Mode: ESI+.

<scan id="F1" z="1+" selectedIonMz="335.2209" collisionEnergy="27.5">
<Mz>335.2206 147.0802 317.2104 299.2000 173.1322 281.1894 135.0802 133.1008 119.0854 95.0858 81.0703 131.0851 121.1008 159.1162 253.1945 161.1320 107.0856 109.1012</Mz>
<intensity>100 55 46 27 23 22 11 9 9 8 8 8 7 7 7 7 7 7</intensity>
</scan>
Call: Ion C20H31O4+, likely [M+H]+ of C20H30O4; structure open.
Peaks:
- 335.2206 precursor
- 317.2104 C20H29O3+ (loss of H2O)
- 299.2000 C20H27O2+ (loss of 2 H2O)
- 281.1894 C20H25O+ (loss of 3 H2O)
- 253.1945 C19H25+ (loss of CH6O4)
- 173.1322 C13H17+
- 161.1320 C12H17+
- 159.1162 C12H15+
- 147.0802 C10H11O+
- 135.0802 C9H11O+
- 133.1008 C10H13+
- 131.0851 C10H11+
- 121.1008 C9H13+
- 119.0854 C9H11+
- 109.1012 C8H13+
- 107.0856 C8H11+
- 95.0858 C7H11+
- 81.0703 C6H9+

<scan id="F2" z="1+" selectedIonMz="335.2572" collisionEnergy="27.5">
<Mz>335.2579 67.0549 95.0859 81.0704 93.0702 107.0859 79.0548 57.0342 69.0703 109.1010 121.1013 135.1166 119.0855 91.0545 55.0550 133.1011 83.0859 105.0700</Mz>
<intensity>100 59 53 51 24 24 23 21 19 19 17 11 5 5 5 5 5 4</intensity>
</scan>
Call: Composition C21H35O3+; not identified further.
Peaks:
- 335.2579 precursor
- 135.1166 C10H15+
- 133.1011 C10H13+
- 121.1013 C9H13+
- 119.0855 C9H11+
- 109.1010 C8H13+
- 107.0859 C8H11+
- 105.0700 C8H9+
- 95.0859 C7H11+
- 93.0702 C7H9+
- 91.0545 C7H7+
- 83.0859 C6H11+
- 81.0704 C6H9+
- 79.0548 C6H7+
- 69.0703 C5H9+
- 67.0549 C5H7+
- 57.0342 C3H5O+
- 55.0550 C4H7+

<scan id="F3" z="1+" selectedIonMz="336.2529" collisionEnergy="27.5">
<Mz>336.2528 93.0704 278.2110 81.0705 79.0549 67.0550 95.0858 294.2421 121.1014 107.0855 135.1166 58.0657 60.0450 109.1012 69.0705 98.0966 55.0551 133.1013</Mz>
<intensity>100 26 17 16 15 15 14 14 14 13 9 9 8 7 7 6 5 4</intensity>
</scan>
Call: Composition C20H34NO3+; not identified further.
Peaks:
- 336.2528 precursor
- 294.2421 C18H32NO2+ (loss of C2H2O)
- 278.2110 C17H28NO2+ (loss of C3H6O)
- 135.1166 C10H15+
- 133.1013 C10H13+
- 121.1014 C9H13+
- 109.1012 C8H13+
- 107.0855 C8H11+
- 98.0966 C6H12N+
- 95.0858 C7H11+
- 93.0704 C7H9+
- 81.0705 C6H9+
- 79.0549 C6H7+
- 69.0705 C5H9+
- 67.0550 C5H7+
- 60.0450 C2H6NO+
- 58.0657 C3H8N+
- 55.0551 C4H7+

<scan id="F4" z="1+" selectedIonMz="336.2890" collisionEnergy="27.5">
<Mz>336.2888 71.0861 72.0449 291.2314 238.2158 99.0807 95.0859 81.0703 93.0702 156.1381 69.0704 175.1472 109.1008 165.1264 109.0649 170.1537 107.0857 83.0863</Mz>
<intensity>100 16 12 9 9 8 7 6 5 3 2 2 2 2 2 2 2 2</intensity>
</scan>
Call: Composition C21H38NO2+; not identified further.
Peaks:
- 336.2888 precursor
- 291.2314 C19H31O2+ (loss of C2H7N)
- 238.2158 C15H28NO+ (loss of C6H10O)
- 170.1537 C10H20NO+
- 156.1381 C9H18NO+
- 109.1008 C8H13+
- 109.0649 C7H9O+
- 107.0857 C8H11+
- 99.0807 C6H11O+
- 95.0859 C7H11+
- 93.0702 C7H9+
- 83.0863 C6H11+
- 81.0703 C6H9+
- 72.0449 C3H6NO+
- 71.0861 C5H11+
- 69.0704 C5H9+

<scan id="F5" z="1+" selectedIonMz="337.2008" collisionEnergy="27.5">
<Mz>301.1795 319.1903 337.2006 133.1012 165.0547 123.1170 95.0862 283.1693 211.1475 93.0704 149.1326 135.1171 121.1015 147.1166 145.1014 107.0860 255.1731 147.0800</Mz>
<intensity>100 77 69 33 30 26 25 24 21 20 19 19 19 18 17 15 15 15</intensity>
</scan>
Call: Composition C19H29O5+; not identified further.
Peaks:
- 337.2006 precursor
- 319.1903 C19H27O4+ (loss of H2O)
- 301.1795 C19H25O3+ (loss of 2 H2O)
- 283.1693 C19H23O2+ (loss of 3 H2O)
- 211.1475 C16H19+
- 165.0547 C9H9O3+
- 149.1326 C11H17+
- 147.1166 C11H15+
- 147.0800 C10H11O+
- 145.1014 C11H13+
- 135.1171 C10H15+
- 133.1012 C10H13+
- 123.1170 C9H15+
- 121.1015 C9H13+
- 107.0860 C8H11+
- 95.0862 C7H11+
- 93.0704 C7H9+

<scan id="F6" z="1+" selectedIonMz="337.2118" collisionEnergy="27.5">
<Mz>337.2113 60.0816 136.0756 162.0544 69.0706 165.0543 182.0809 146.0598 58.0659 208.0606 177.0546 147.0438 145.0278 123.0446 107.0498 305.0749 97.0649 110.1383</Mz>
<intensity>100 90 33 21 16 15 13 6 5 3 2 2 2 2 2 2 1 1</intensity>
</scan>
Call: Composition C18H29N2O4+; not identified further.
Peaks:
- 337.2113 precursor
- 182.0809 C9H12NO3+
- 165.0543 C9H9O3+
- 162.0544 C9H8NO2+
- 146.0598 C9H8NO+
- 136.0756 C8H10NO+
- 69.0706 C5H9+
- 60.0816 C3H10N+
- 58.0659 C3H8N+

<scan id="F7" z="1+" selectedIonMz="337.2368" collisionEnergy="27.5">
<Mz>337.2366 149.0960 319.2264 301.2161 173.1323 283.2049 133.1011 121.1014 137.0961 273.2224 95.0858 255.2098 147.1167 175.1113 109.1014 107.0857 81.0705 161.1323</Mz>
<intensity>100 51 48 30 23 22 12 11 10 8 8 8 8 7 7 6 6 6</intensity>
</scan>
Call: Composition C20H33O4+; not identified further.
Peaks:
- 337.2366 precursor
- 319.2264 C20H31O3+ (loss of H2O)
- 301.2161 C20H29O2+ (loss of 2 H2O)
- 283.2049 C20H27O+ (loss of 3 H2O)
- 273.2224 C19H29O+ (loss of CH2O2 + H2O)
- 255.2098 C19H27+ (loss of CH6O4)
- 175.1113 C12H15O+
- 173.1323 C13H17+
- 161.1323 C12H17+
- 149.0960 C10H13O+
- 147.1167 C11H15+
- 137.0961 C9H13O+
- 133.1011 C10H13+
- 121.1014 C9H13+
- 109.1014 C8H13+
- 107.0857 C8H11+
- 95.0858 C7H11+
- 81.0705 C6H9+

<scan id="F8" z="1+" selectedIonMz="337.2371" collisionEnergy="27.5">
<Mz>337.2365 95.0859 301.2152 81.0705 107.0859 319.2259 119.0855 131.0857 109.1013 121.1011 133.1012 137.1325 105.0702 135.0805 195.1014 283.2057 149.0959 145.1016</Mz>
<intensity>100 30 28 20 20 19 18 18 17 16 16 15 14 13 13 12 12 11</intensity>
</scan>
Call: Composition C20H33O4+; not identified further.
Peaks:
- 337.2365 precursor
- 319.2259 C20H31O3+ (loss of H2O)
- 301.2152 C20H29O2+ (loss of 2 H2O)
- 283.2057 C20H27O+ (loss of 3 H2O)
- 195.1014 C11H15O3+
- 149.0959 C10H13O+
- 145.1016 C11H13+
- 137.1325 C10H17+
- 135.0805 C9H11O+
- 133.1012 C10H13+
- 131.0857 C10H11+
- 121.1011 C9H13+
- 119.0855 C9H11+
- 109.1013 C8H13+
- 107.0859 C8H11+
- 105.0702 C8H9+
- 95.0859 C7H11+
- 81.0705 C6H9+

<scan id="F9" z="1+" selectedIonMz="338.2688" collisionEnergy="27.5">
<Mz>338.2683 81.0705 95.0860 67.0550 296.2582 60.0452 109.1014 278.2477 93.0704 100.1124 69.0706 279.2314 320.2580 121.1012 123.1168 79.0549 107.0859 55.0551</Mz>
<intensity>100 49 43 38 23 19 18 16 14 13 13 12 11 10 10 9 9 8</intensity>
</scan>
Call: Composition C20H36NO3+; not identified further.
Peaks:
- 338.2683 precursor
- 320.2580 C20H34NO2+ (loss of H2O)
- 296.2582 C18H34NO2+ (loss of C2H2O)
- 279.2314 C18H31O2+ (loss of C2H5NO)
- 278.2477 C18H32NO+ (loss of C2H4O2)
- 123.1168 C9H15+
- 121.1012 C9H13+
- 109.1014 C8H13+
- 107.0859 C8H11+
- 100.1124 C6H14N+
- 95.0860 C7H11+
- 93.0704 C7H9+
- 81.0705 C6H9+
- 79.0549 C6H7+
- 69.0706 C5H9+
- 67.0550 C5H7+
- 60.0452 C2H6NO+
- 55.0551 C4H7+

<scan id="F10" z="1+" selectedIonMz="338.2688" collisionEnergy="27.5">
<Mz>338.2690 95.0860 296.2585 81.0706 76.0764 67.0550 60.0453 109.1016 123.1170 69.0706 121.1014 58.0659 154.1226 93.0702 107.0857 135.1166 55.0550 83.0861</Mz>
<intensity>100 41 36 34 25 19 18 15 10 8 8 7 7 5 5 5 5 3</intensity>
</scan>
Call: Composition C20H36NO3+; not identified further.
Peaks:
- 338.2690 precursor
- 296.2585 C18H34NO2+ (loss of C2H2O)
- 154.1226 C9H16NO+
- 135.1166 C10H15+
- 123.1170 C9H15+
- 121.1014 C9H13+
- 109.1016 C8H13+
- 107.0857 C8H11+
- 95.0860 C7H11+
- 93.0702 C7H9+
- 83.0861 C6H11+
- 81.0706 C6H9+
- 76.0764 C3H10NO+
- 69.0706 C5H9+
- 67.0550 C5H7+
- 60.0453 C2H6NO+
- 58.0659 C3H8N+
- 55.0550 C4H7+

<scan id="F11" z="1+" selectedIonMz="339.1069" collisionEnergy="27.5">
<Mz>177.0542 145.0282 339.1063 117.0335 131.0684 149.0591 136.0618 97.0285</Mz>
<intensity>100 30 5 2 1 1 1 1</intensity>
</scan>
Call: Composition C16H19O8+; not identified further.
Peaks:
- 339.1063 precursor
- 177.0542 C10H9O3+
- 145.0282 C9H5O2+

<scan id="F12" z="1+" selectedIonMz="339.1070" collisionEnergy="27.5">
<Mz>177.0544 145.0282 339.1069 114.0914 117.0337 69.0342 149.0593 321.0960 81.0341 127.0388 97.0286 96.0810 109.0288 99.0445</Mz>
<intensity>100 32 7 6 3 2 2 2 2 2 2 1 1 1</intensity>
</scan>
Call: Composition C16H19O8+; not identified further.
Peaks:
- 339.1069 precursor
- 177.0544 C10H9O3+
- 145.0282 C9H5O2+

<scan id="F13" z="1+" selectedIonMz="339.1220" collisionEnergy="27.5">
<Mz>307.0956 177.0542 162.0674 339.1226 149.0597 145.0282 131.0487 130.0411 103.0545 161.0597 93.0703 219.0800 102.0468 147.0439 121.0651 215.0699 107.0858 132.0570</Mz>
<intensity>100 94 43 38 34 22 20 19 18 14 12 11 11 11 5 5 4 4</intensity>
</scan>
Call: Composition C20H19O5+; not identified further.
Peaks:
- 339.1226 precursor
- 307.0956 C19H15O4+ (loss of CH4O)
- 219.0800 C16H11O+
- 215.0699 C13H11O3+
- 177.0542 C10H9O3+
- 162.0674 C10H10O2+•
- 161.0597 C10H9O2+
- 149.0597 C9H9O2+
- 147.0439 C9H7O2+
- 145.0282 C9H5O2+
- 131.0487 C9H7O+
- 130.0411 C9H6O+•
- 121.0651 C8H9O+
- 107.0858 C8H11+
- 103.0545 C8H7+
- 102.0468 C8H6+•
- 93.0703 C7H9+

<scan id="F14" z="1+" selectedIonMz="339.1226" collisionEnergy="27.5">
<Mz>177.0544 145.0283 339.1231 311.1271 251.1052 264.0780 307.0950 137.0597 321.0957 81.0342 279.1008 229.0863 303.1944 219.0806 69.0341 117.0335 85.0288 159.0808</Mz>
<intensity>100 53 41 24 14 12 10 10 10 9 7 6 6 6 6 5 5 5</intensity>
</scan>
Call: Composition C20H19O5+; not identified further.
Peaks:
- 339.1231 precursor
- 311.1271 C19H19O4+ (loss of CO)
- 279.1008 C18H15O3+ (loss of C2H4O2)
- 264.0780 C17H12O3+•
- 229.0863 C14H13O3+
- 219.0806 C16H11O+
- 177.0544 C10H9O3+
- 159.0808 C11H11O+
- 145.0283 C9H5O2+
- 137.0597 C8H9O2+
- 117.0335 C8H5O+
- 85.0288 C4H5O2+
- 81.0342 C5H5O+
- 69.0341 C4H5O+

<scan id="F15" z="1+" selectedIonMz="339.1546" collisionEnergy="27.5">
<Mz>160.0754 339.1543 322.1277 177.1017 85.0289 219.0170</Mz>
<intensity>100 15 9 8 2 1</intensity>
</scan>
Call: Composition C16H23N2O6+; not identified further.
Peaks:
- 339.1543 precursor
- 322.1277 C16H20NO6+ (loss of NH3)
- 177.1017 C10H13N2O+
- 160.0754 C10H10NO+

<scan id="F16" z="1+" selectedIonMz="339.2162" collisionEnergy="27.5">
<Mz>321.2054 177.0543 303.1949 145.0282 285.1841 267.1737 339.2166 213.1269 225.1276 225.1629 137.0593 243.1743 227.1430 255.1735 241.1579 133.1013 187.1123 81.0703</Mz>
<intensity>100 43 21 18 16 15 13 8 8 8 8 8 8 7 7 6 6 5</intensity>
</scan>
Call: Composition C19H31O5+; not identified further.
Peaks:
- 339.2166 precursor
- 321.2054 C19H29O4+ (loss of H2O)
- 303.1949 C19H27O3+ (loss of 2 H2O)
- 285.1841 C19H25O2+ (loss of 3 H2O)
- 267.1737 C19H23O+ (loss of H8O4)
- 255.1735 C18H23O+ (loss of CH8O4)
- 243.1743 C17H23O+ (loss of C2H8O4)
- 241.1579 C17H21O+ (loss of C2H10O4)
- 227.1430 C16H19O+
- 225.1276 C16H17O+
- 177.0543 C10H9O3+
- 145.0282 C9H5O2+
- 137.0593 C8H9O2+
- 133.1013 C10H13+
- 81.0703 C6H9+

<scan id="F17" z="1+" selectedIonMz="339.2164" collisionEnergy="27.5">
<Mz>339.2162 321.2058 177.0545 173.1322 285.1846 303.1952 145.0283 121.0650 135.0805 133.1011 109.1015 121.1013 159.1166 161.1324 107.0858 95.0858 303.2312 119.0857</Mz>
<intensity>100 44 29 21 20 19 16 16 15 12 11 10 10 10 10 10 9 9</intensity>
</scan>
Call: Ion C19H31O5+, likely [M+H]+ of C19H30O5; structure open.
Peaks:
- 339.2162 precursor
- 321.2058 C19H29O4+ (loss of H2O)
- 303.1952 C19H27O3+ (loss of 2 H2O)
- 285.1846 C19H25O2+ (loss of 3 H2O)
- 177.0545 C10H9O3+
- 173.1322 C13H17+
- 161.1324 C12H17+
- 159.1166 C12H15+
- 145.0283 C9H5O2+
- 135.0805 C9H11O+
- 133.1011 C10H13+
- 121.1013 C9H13+
- 121.0650 C8H9O+
- 119.0857 C9H11+
- 109.1015 C8H13+
- 107.0858 C8H11+
- 95.0858 C7H11+

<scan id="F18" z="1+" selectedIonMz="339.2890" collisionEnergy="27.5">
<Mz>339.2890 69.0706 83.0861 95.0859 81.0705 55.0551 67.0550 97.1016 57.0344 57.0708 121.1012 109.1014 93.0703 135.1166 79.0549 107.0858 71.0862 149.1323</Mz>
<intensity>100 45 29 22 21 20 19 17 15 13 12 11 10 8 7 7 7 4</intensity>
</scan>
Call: Ion C21H39O3+, likely [M+H-H2O]+ of C21H40O4; structure open. Class: Glycerolipids.
Peaks:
- 339.2890 precursor
- 149.1323 C11H17+
- 135.1166 C10H15+
- 121.1012 C9H13+
- 109.1014 C8H13+
- 107.0858 C8H11+
- 97.1016 C7H13+
- 95.0859 C7H11+
- 93.0703 C7H9+
- 83.0861 C6H11+
- 81.0705 C6H9+
- 79.0549 C6H7+
- 71.0862 C5H11+
- 69.0706 C5H9+
- 67.0550 C5H7+
- 57.0708 C4H9+
- 57.0344 C3H5O+
- 55.0551 C4H7+

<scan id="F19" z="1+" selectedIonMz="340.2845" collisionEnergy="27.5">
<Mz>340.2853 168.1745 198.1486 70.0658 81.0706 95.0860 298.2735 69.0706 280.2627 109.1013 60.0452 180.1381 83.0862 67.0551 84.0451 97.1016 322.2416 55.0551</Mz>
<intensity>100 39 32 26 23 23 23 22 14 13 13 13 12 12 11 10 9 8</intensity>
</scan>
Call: Composition C20H38NO3+; not identified further.
Peaks:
- 340.2853 precursor
- 298.2735 C18H36NO2+ (loss of C2H2O)
- 280.2627 C18H34NO+ (loss of C2H4O2)
- 198.1486 C11H20NO2+
- 180.1381 C11H18NO+
- 168.1745 C11H22N+
- 109.1013 C8H13+
- 97.1016 C7H13+
- 95.0860 C7H11+
- 84.0451 C4H6NO+
- 83.0862 C6H11+
- 81.0706 C6H9+
- 70.0658 C4H8N+
- 69.0706 C5H9+
- 67.0551 C5H7+
- 60.0452 C2H6NO+
- 55.0551 C4H7+

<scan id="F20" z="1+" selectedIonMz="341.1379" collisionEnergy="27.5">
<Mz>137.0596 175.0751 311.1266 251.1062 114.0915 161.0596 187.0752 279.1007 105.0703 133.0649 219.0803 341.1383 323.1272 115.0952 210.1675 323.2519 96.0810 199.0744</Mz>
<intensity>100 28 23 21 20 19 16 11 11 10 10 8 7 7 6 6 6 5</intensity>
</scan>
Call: Composition C20H21O5+; not identified further.
Peaks:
- 341.1383 precursor
- 323.1272 C20H19O4+ (loss of H2O)
- 279.1007 C18H15O3+ (loss of C2H6O2)
- 251.1062 C17H15O2+ (loss of C3H6O3)
- 219.0803 C16H11O+
- 187.0752 C12H11O2+
- 175.0751 C11H11O2+
- 161.0596 C10H9O2+
- 137.0596 C8H9O2+
- 133.0649 C9H9O+
- 105.0703 C8H9+

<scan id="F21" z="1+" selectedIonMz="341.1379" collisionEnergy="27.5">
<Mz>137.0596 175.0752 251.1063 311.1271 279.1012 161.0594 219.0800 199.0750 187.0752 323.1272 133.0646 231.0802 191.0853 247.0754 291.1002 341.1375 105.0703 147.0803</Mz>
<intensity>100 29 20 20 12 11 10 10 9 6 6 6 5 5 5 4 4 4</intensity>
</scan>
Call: Composition C20H21O5+; not identified further.
Peaks:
- 341.1375 precursor
- 323.1272 C20H19O4+ (loss of H2O)
- 311.1271 C19H19O4+ (loss of CH2O)
- 279.1012 C18H15O3+ (loss of C2H6O2)
- 251.1063 C17H15O2+ (loss of C3H6O3)
- 247.0754 C17H11O2+ (loss of C3H10O3)
- 231.0802 C17H11O+
- 219.0800 C16H11O+
- 199.0750 C13H11O2+
- 191.0853 C15H11+
- 187.0752 C12H11O2+
- 175.0752 C11H11O2+
- 161.0594 C10H9O2+
- 137.0596 C8H9O2+
- 133.0646 C9H9O+

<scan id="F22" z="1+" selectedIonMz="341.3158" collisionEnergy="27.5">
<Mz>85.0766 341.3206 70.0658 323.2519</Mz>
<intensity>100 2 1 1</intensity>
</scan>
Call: Composition C20H41N2O2+; not identified further.
Peaks:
- 341.3206 precursor
- 85.0766 C4H9N2+

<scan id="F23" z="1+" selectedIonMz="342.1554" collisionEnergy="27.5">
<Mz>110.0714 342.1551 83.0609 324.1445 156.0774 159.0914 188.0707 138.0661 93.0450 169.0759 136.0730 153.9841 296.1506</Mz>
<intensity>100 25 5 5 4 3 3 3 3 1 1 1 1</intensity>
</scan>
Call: [M+H]+, C17H19N5O3, NC(Cc1c[nH]cn1)C(=O)NC(Cc1c[nH]c2ccccc12)C(=O)O, His Trp from METLIN [level 2].
Peaks:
- 342.1551 precursor
- 324.1445 C17H18N5O2+ (loss of H2O)
- 296.1506 C16H18N5O+ (loss of CH2O2)
- 188.0707 C11H10NO2+ (*C(Cc1c[nH]c2ccccc12)C(=O)O)
- 159.0914 C10H11N2+ tryptophan immonium
- 156.0774 C6H10N3O2+
- 138.0661 C6H8N3O+ (*C(=O)C(N)Cc1c[nH]cn1)
- 110.0714 C5H8N3+ histidine immonium
- 83.0609 C4H7N2+ (*Cc1c[nH]cn1)

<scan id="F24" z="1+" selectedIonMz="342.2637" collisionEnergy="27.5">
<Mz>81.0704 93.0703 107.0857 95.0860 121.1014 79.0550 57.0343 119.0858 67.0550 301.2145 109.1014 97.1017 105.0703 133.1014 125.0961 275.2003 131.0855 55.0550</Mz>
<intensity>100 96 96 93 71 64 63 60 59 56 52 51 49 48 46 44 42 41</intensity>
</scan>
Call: Ion C19H36NO4+, likely [M+NH4]+ of C19H32O4; structure open.
Peaks:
- 275.2003 C18H27O2+ (loss of CH9NO2)
- 133.1014 C10H13+
- 131.0855 C10H11+
- 125.0961 C8H13O+
- 121.1014 C9H13+
- 119.0858 C9H11+
- 109.1014 C8H13+
- 107.0857 C8H11+
- 105.0703 C8H9+
- 97.1017 C7H13+
- 95.0860 C7H11+
- 93.0703 C7H9+
- 81.0704 C6H9+
- 79.0550 C6H7+
- 67.0550 C5H7+
- 57.0343 C3H5O+
- 55.0550 C4H7+

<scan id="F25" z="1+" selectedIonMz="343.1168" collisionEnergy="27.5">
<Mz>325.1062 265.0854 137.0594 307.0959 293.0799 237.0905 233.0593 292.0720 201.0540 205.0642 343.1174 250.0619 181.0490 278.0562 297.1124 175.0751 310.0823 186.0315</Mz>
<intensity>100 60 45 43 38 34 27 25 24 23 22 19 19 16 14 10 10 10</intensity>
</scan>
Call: Composition C19H19O6+; not identified further.
Peaks:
- 343.1174 precursor
- 325.1062 C19H17O5+ (loss of H2O)
- 307.0959 C19H15O4+ (loss of 2 H2O)
- 297.1124 C18H17O4+ (loss of CH2O2)
- 293.0799 C18H13O4+ (loss of CH6O2)
- 292.0720 C18H12O4+•
- 265.0854 C17H13O3+ (loss of C2H6O3)
- 250.0619 C16H10O3+•
- 237.0905 C16H13O2+
- 233.0593 C16H9O2+
- 205.0642 C15H9O+
- 201.0540 C12H9O3+
- 181.0490 C9H9O4+
- 175.0751 C11H11O2+
- 137.0594 C8H9O2+

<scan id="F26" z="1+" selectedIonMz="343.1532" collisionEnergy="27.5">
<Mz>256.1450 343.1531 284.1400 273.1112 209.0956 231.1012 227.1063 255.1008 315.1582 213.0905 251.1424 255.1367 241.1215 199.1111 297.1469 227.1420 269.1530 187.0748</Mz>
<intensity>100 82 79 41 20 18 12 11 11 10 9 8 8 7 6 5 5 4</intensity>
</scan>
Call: Composition C20H23O5+; not identified further.
Peaks:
- 343.1531 precursor
- 315.1582 C19H23O4+ (loss of CO)
- 284.1400 C18H20O3+•
- 273.1112 C16H17O4+ (loss of C4H6O)
- 269.1530 C18H21O2+ (loss of C2H2O3)
- 256.1450 C17H20O2+•
- 255.1008 C16H15O3+ (loss of C4H8O2)
- 251.1424 C18H19O+ (loss of C2H4O4)
- 241.1215 C16H17O2+
- 231.1012 C14H15O3+
- 227.1063 C15H15O2+
- 213.0905 C14H13O2+
- 209.0956 C15H13O+
- 199.1111 C14H15O+
- 187.0748 C12H11O2+

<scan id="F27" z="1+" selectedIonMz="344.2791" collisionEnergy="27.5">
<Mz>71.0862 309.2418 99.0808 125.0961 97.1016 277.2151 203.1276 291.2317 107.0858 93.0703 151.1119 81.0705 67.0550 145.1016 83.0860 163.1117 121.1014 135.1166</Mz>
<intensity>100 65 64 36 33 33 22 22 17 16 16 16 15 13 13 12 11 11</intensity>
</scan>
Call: Composition C19H38NO4+; not identified further.
Peaks:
- 309.2418 C19H33O3+ (loss of H2O + NH3)
- 291.2317 C19H31O2+ (loss of 2 H2O + NH3)
- 203.1276 C10H19O4+
- 163.1117 C11H15O+
- 151.1119 C10H15O+
- 145.1016 C11H13+
- 135.1166 C10H15+
- 125.0961 C8H13O+
- 121.1014 C9H13+
- 107.0858 C8H11+
- 99.0808 C6H11O+
- 97.1016 C7H13+
- 93.0703 C7H9+
- 83.0860 C6H11+
- 81.0705 C6H9+
- 71.0862 C5H11+
- 67.0550 C5H7+

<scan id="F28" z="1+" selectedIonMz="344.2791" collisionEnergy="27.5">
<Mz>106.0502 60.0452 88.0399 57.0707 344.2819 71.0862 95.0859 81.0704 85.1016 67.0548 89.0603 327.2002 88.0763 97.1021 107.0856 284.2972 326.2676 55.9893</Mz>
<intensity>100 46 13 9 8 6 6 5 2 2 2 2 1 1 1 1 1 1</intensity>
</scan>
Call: [M+H]+, C19H37NO4, CCCCCCCCCCCCCCCC(=O)NC(CO)C(=O)O, Ser-C16:0 [level 2] The spectrum does not place double bonds or branches.
Peaks:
- 344.2819 precursor
- 106.0502 C3H8NO3+
- 97.1021 C7H13+
- 95.0859 C7H11+
- 88.0399 C3H6NO2+
- 85.1016 C6H13+
- 81.0704 C6H9+
- 71.0862 C5H11+
- 67.0548 C5H7+
- 60.0452 C2H6NO+
- 57.0707 C4H9+

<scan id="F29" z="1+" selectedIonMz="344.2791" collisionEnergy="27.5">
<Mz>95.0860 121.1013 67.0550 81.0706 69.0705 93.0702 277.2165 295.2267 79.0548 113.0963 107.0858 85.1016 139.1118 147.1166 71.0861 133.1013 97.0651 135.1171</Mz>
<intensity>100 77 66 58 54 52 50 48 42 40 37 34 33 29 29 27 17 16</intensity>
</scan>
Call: Composition C19H38NO4+; not identified further.
Peaks:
- 295.2267 C18H31O3+ (loss of CH7NO)
- 277.2165 C18H29O2+ (loss of CH9NO2)
- 147.1166 C11H15+
- 139.1118 C9H15O+
- 135.1171 C10H15+
- 133.1013 C10H13+
- 121.1013 C9H13+
- 113.0963 C7H13O+
- 107.0858 C8H11+
- 97.0651 C6H9O+
- 95.0860 C7H11+
- 93.0702 C7H9+
- 85.1016 C6H13+
- 81.0706 C6H9+
- 79.0548 C6H7+
- 71.0861 C5H11+
- 69.0705 C5H9+
- 67.0550 C5H7+

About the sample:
Study organism: Oryza sativa
Acquired on: Q Exactive
Study: Reference metabolome of Oryza sativa, several tissues, redundant spectra removed
